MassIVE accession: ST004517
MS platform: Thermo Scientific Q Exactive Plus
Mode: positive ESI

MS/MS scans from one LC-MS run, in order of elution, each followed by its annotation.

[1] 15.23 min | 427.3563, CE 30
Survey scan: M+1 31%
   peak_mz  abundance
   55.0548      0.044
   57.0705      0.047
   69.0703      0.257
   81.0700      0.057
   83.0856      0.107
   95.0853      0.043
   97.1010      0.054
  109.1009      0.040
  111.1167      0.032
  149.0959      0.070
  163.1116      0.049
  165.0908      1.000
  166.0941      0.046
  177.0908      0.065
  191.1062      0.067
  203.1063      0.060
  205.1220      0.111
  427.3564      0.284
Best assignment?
The ion is C29H47O2+. Likely class: Prenol lipids.
Annotated peaks: m/z 427.3564 precursor; m/z 205.1220 C13H17O2+; m/z 203.1063 C13H15O2+; m/z 191.1062 C12H15O2+; m/z 177.0908 C11H13O2+; m/z 165.0908 C10H13O2+; m/z 163.1116 C11H15O+; m/z 149.0959 C10H13O+; m/z 97.1010 C7H13+; m/z 95.0853 C7H11+; m/z 83.0856 C6H11+; m/z 81.0700 C6H9+; m/z 69.0703 C5H9+; m/z 57.0705 C4H9+; m/z 55.0548 C4H7+

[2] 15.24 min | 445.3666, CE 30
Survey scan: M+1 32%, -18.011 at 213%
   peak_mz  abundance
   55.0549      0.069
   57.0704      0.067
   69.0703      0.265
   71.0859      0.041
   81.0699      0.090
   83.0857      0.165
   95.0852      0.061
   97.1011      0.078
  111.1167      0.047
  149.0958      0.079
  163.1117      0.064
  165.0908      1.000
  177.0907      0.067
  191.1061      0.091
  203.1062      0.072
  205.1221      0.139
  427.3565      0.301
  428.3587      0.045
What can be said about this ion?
The ion is C29H49O3+. Likely class: Prenol lipids.
Annotated peaks: m/z 427.3565 C29H47O2+ (loss of H2O); m/z 205.1221 C13H17O2+; m/z 203.1062 C13H15O2+; m/z 191.1061 C12H15O2+; m/z 177.0907 C11H13O2+; m/z 165.0908 C10H13O2+; m/z 163.1117 C11H15O+; m/z 149.0958 C10H13O+; m/z 111.1167 C8H15+; m/z 97.1011 C7H13+; m/z 95.0852 C7H11+; m/z 83.0857 C6H11+; m/z 81.0699 C6H9+; m/z 71.0859 C5H11+; m/z 69.0703 C5H9+; m/z 57.0704 C4H9+; m/z 55.0549 C4H7+

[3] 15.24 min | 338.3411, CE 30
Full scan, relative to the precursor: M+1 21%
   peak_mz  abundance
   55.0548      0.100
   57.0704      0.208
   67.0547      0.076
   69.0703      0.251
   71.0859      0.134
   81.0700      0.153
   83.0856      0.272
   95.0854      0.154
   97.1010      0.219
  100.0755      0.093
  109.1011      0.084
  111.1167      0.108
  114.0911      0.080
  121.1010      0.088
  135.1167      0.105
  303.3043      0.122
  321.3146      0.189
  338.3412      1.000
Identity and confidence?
The ion is C22H44NO+. Likely class: Fatty Acyls.
Annotated peaks: m/z 338.3412 precursor; m/z 321.3146 C22H41O+ (loss of NH3); m/z 303.3043 C22H39+ (loss of H2O + NH3); m/z 135.1167 C10H15+; m/z 121.1010 C9H13+; m/z 114.0911 C6H12NO+; m/z 111.1167 C8H15+; m/z 109.1011 C8H13+; m/z 100.0755 C5H10NO+; m/z 97.1010 C7H13+; m/z 95.0854 C7H11+; m/z 83.0856 C6H11+; m/z 81.0700 C6H9+; m/z 71.0859 C5H11+; m/z 69.0703 C5H9+; m/z 67.0547 C5H7+; m/z 57.0704 C4H9+; m/z 55.0548 C4H7+

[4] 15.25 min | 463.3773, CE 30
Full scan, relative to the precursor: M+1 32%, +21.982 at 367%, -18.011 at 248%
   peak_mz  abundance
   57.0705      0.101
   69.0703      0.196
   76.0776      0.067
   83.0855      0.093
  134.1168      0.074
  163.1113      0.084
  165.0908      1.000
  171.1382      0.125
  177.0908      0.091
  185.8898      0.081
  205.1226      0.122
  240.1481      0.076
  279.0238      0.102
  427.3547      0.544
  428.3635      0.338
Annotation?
C29H51O4+; most likely C29H50O4 as [M+H]+. No structure assigned. Likely class: Prenol lipids.
Annotated peaks: m/z 428.3635 C29H48O2+•; m/z 205.1226 C13H17O2+; m/z 177.0908 C11H13O2+; m/z 171.1382 C10H19O2+; m/z 165.0908 C10H13O2+; m/z 163.1113 C11H15O+; m/z 83.0855 C6H11+; m/z 69.0703 C5H9+; m/z 57.0705 C4H9+
Candidates for C29H50O4 [M+H]+, with the chance of each: Cc1c(C)c2c(c(C)c1O)CCC(C)(CCCC(C)CCCC(C)(O)CCCC(C)(C)O)O2 (45%); Cc1c(C)c2c(c(C)c1O)CCC(C)(CCCC(C)CC(O)CC(C)CCCC(C)(C)O)O2 (7%); CC1=C(C)C(=O)C(CCC(C)(O)CCCC(C)CCCC(C)CCCC(C)CO)=C(C)C1=O (4%); something else (44%)

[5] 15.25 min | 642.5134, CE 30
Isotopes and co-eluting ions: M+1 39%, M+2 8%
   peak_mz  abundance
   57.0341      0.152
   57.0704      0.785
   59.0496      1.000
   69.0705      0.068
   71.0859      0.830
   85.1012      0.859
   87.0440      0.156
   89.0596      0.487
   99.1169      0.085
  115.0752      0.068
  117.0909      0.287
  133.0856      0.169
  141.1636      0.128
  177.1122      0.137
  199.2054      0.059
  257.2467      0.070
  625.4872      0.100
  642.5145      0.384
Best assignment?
C33H72NO10+; most likely C33H68O10 as [M+NH4]+. No structure assigned. Likely class: Organooxygen compounds.
Annotated peaks: m/z 642.5145 precursor; m/z 625.4872 C33H69O10+ (loss of NH3); m/z 257.2467 C16H33O2+; m/z 199.2054 C13H27O+; m/z 177.1122 C8H17O4+; m/z 141.1636 C10H21+; m/z 133.0856 C6H13O3+; m/z 117.0909 C6H13O2+; m/z 115.0752 C6H11O2+; m/z 99.1169 C7H15+; m/z 89.0596 C4H9O2+; m/z 87.0440 C4H7O2+; m/z 85.1012 C6H13+; m/z 71.0859 C5H11+; m/z 69.0705 C5H9+; m/z 59.0496 C3H7O+; m/z 57.0704 C4H9+; m/z 57.0341 C3H5O+
Candidates for C33H68O10 [M+NH4]+, with the chance of each: CCCCCCCCCCOCC(C)OCC(C)OCC(C)OCC(C)OCC(C)OCCOCCOCCOCCO (in silico) (21%); something else (79%)

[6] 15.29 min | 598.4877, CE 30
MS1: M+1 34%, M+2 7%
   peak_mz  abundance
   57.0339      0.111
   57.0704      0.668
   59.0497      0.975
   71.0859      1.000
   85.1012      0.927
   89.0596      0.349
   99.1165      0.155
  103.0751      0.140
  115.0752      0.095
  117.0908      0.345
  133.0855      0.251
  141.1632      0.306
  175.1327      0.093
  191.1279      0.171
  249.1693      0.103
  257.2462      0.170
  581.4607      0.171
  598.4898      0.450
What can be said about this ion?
C31H68NO9+; most likely C31H64O9 as [M+NH4]+. No structure assigned. Likely class: Organooxygen compounds.
Annotated peaks: m/z 598.4898 precursor; m/z 581.4607 C31H65O9+ (loss of NH3); m/z 257.2462 C16H33O2+; m/z 249.1693 C12H25O5+; m/z 191.1279 C9H19O4+; m/z 175.1327 C9H19O3+; m/z 141.1632 C10H21+; m/z 117.0908 C6H13O2+; m/z 115.0752 C6H11O2+; m/z 103.0751 C5H11O2+; m/z 99.1165 C7H15+; m/z 85.1012 C6H13+; m/z 71.0859 C5H11+; m/z 59.0497 C3H7O+; m/z 57.0704 C4H9+; m/z 57.0339 C3H5O+
Candidates for C31H64O9 [M+NH4]+, with the chance of each: CCCCCCCCCCOCC(C)OCC(C)OCC(C)OCC(C)OCC(C)OCCOCCOCCO (in silico) (13%); something else (87%)

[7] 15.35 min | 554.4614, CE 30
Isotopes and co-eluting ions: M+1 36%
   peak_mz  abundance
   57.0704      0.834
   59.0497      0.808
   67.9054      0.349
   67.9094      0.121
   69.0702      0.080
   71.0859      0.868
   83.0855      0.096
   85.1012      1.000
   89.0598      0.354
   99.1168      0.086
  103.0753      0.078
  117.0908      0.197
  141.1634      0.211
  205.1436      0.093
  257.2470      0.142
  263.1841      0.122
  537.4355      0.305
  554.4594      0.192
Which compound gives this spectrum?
C29H64NO8+; most likely C29H60O8 as [M+NH4]+. No structure assigned. Likely class: Organooxygen compounds.
Annotated peaks: m/z 554.4594 precursor; m/z 537.4355 C29H61O8+ (loss of NH3); m/z 263.1841 C13H27O5+; m/z 257.2470 C16H33O2+; m/z 205.1436 C10H21O4+; m/z 141.1634 C10H21+; m/z 117.0908 C6H13O2+; m/z 103.0753 C5H11O2+; m/z 99.1168 C7H15+; m/z 85.1012 C6H13+; m/z 83.0855 C6H11+; m/z 71.0859 C5H11+; m/z 69.0702 C5H9+; m/z 59.0497 C3H7O+; m/z 57.0704 C4H9+
Candidates for C29H60O8 [M+NH4]+, with the chance of each: CCCCCCCCCCOCC(C)OCC(C)OCC(C)OCC(C)OCC(C)OCCOCCO (in silico) (22%); something else (78%)

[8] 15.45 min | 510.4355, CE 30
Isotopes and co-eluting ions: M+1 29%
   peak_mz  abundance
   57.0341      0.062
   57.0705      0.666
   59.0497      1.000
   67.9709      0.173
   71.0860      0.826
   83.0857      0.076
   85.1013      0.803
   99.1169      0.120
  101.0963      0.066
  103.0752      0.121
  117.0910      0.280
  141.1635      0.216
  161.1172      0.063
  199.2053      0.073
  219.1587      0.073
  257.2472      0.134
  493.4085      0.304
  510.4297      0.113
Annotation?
C27H60NO7+; most likely C27H56O7 as [M+NH4]+. No structure assigned.
Annotated peaks: m/z 493.4085 C27H57O7+ (loss of NH3); m/z 257.2472 C16H33O2+; m/z 219.1587 C11H23O4+; m/z 199.2053 C13H27O+; m/z 161.1172 C8H17O3+; m/z 141.1635 C10H21+; m/z 117.0910 C6H13O2+; m/z 103.0752 C5H11O2+; m/z 101.0963 C6H13O+; m/z 99.1169 C7H15+; m/z 85.1013 C6H13+; m/z 83.0857 C6H11+; m/z 71.0860 C5H11+; m/z 59.0497 C3H7O+; m/z 57.0705 C4H9+; m/z 57.0341 C3H5O+

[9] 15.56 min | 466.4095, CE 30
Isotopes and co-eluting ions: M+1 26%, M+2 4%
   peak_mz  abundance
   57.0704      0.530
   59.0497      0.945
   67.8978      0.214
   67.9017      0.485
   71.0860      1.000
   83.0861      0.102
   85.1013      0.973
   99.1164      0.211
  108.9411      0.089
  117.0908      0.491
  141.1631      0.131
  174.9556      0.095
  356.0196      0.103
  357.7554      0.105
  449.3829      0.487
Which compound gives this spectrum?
C25H56NO6+; most likely C25H52O6 as [M+NH4]+. No structure assigned.
Annotated peaks: m/z 449.3829 C25H53O6+ (loss of NH3); m/z 141.1631 C10H21+; m/z 117.0908 C6H13O2+; m/z 99.1164 C7H15+; m/z 85.1013 C6H13+; m/z 83.0861 C6H11+; m/z 71.0860 C5H11+; m/z 59.0497 C3H7O+; m/z 57.0704 C4H9+
Candidates for C25H52O6 [M+NH4]+, with the chance of each: CCCCCCCCCCOC(C)COC(C)COC(C)COC(C)COC(C)CO (17%); CCCCCCCCCCOCC(C)OCC(C)OCC(C)OCC(C)OCC(C)O (in silico) (16%); something else (67%)

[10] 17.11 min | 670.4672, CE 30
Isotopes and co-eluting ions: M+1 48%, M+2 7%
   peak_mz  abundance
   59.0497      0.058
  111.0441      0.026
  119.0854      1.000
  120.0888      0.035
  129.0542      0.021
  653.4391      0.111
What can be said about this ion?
Ion formula probably C40H64NO7+.
Annotated peaks: m/z 653.4391 C40H61O7+ (loss of NH3); m/z 119.0854 C9H11+; m/z 59.0497 C3H7O+

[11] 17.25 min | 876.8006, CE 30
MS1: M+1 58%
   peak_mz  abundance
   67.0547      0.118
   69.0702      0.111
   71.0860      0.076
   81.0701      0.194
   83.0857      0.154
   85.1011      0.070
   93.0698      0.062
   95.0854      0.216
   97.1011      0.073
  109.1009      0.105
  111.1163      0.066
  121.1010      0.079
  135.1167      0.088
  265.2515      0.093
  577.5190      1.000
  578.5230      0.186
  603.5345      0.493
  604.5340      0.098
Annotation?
Level 3: TG 52:2 | C55H102O6 | [M+NH4]+.
Annotated peaks: m/z 603.5345 C39H71O4+; m/z 577.5190 C37H69O4+; m/z 265.2515 C18H33O+; m/z 135.1167 C10H15+; m/z 121.1010 C9H13+; m/z 111.1163 C8H15+; m/z 109.1009 C8H13+; m/z 97.1011 C7H13+; m/z 95.0854 C7H11+; m/z 93.0698 C7H9+; m/z 85.1011 C6H13+; m/z 83.0857 C6H11+; m/z 81.0701 C6H9+; m/z 71.0860 C5H11+; m/z 69.0702 C5H9+; m/z 67.0547 C5H7+

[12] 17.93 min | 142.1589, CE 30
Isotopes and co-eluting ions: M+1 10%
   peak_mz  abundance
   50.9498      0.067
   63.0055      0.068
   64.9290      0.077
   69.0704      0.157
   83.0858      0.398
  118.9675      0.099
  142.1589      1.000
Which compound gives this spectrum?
The ion is C9H20N+.
Annotated peaks: m/z 142.1589 precursor; m/z 83.0858 C6H11+ (loss of C3H9N); m/z 69.0704 C5H9+ (loss of C4H11N)
